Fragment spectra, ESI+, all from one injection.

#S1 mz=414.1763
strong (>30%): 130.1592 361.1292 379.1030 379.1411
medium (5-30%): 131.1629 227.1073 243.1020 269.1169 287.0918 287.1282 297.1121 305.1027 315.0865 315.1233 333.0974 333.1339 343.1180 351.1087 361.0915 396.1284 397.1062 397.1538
Ion formula C19H28NO9+; adduct and structure open. It comes off at 165 s.
Annotated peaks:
227.1073 C15H15O2+
269.1169 C17H17O3+
287.0918 C16H15O5+
287.1282 C17H19O4+
297.1121 C18H17O4+
305.1027 C16H17O6+
315.0865 C17H15O6+ (loss of C2H13NO3)
315.1233 C18H19O5+ (loss of CH9NO4)
333.0974 C17H17O7+ (loss of C2H11NO2)
333.1339 C18H21O6+ (loss of CH7NO3)
343.1180 C19H19O6+ (loss of H9NO3)
351.1087 C17H19O8+ (loss of C2H9NO)
361.1292 C19H21O7+ (loss of 2 H2O + NH3)

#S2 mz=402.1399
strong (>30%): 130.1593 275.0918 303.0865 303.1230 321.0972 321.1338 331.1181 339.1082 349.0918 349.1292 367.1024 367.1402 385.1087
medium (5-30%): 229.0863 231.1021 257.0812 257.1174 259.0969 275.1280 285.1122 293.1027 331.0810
Likely formula C17H20O10 ([M+NH4]+, ion C17H24NO10+). It comes off at 165 s.
Annotated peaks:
229.0863 C14H13O3+
231.1021 C14H15O3+
257.0812 C15H13O4+
257.1174 C16H17O3+
259.0969 C15H15O4+
275.0918 C15H15O5+
275.1280 C16H19O4+
293.1027 C15H17O6+
303.0865 C16H15O6+ (loss of CH9NO4)
321.0972 C16H17O7+ (loss of CH7NO3)
331.0810 C17H15O7+ (loss of H9NO3)
339.1082 C16H19O8+ (loss of CH5NO2)
349.0918 C17H17O8+ (loss of 2 H2O + NH3)
367.1024 C17H19O9+ (loss of H2O + NH3)

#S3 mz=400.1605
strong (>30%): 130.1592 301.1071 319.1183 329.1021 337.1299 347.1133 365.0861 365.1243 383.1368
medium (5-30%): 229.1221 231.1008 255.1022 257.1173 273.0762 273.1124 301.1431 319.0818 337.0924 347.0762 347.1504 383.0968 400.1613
Ion formula C18H26NO9+; adduct and structure open. It comes off at 165 s.
Annotated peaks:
229.1221 C15H17O2+
255.1022 C16H15O3+
257.1173 C16H17O3+
273.0762 C15H13O5+
273.1124 C16H17O4+
301.1071 C17H17O5+ (loss of CH9NO4)
319.0818 C16H15O7+ (loss of C2H11NO2)
319.1183 C17H19O6+ (loss of CH7NO3)
329.1021 C18H17O6+ (loss of H9NO3)
337.0924 C16H17O8+ (loss of C2H9NO)
347.1133 C18H19O7+ (loss of 2 H2O + NH3)
365.1243 C18H21O8+ (loss of H2O + NH3)
400.1613 C18H26NO9+ precursor

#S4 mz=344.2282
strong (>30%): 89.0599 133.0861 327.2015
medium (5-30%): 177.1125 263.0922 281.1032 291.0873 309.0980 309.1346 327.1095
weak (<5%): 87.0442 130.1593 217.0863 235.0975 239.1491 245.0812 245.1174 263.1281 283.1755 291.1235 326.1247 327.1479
heptaethylene glycol, OCCOCCOCCOCCOCCOCCOCCO or a close isomer (C14H30O8, [M+NH4]+). It comes off at 165 s.
Chance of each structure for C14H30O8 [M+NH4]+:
heptaethylene glycol, OCCOCCOCCOCCOCCOCCOCCO 0.15
not listed 0.85
Annotated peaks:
87.0442 C4H7O2+
89.0599 C4H9O2+
133.0861 C6H13O3+
177.1125 C8H17O4+
327.2015 C14H31O8+ (loss of NH3)

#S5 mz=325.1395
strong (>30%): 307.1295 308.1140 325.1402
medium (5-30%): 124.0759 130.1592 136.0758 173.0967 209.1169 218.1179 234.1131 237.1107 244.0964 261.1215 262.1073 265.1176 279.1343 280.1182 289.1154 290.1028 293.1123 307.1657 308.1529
Ion formula C15H21N2O6+; adduct and structure open. It comes off at 164 s.
Annotated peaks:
124.0759 C7H10NO+
136.0758 C8H10NO+
173.0967 C12H13O+
209.1169 C12H17O3+
218.1179 C13H16NO2+
234.1131 C13H16NO3+ (loss of C2H5NO3)
244.0964 C14H14NO3+ (loss of CH7NO3)
262.1073 C14H16NO4+ (loss of CH5NO2)
265.1176 C13H17N2O4+ (loss of C2H4O2)
279.1343 C14H19N2O4+ (loss of CH2O2)
280.1182 C14H18NO5+ (loss of CH3NO)
290.1028 C15H16NO5+ (loss of H2O + NH3)
307.1295 C15H19N2O5+ (loss of H2O)
308.1140 C15H18NO6+ (loss of NH3)
325.1402 C15H21N2O6+ precursor

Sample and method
Source given for the study: Ocean Environmental Samples
Mass spectrometer: Q Exactive
Method: Q Exactive LC-MS
Study: 220420 PlumesBlooms EnvMetabOrbi
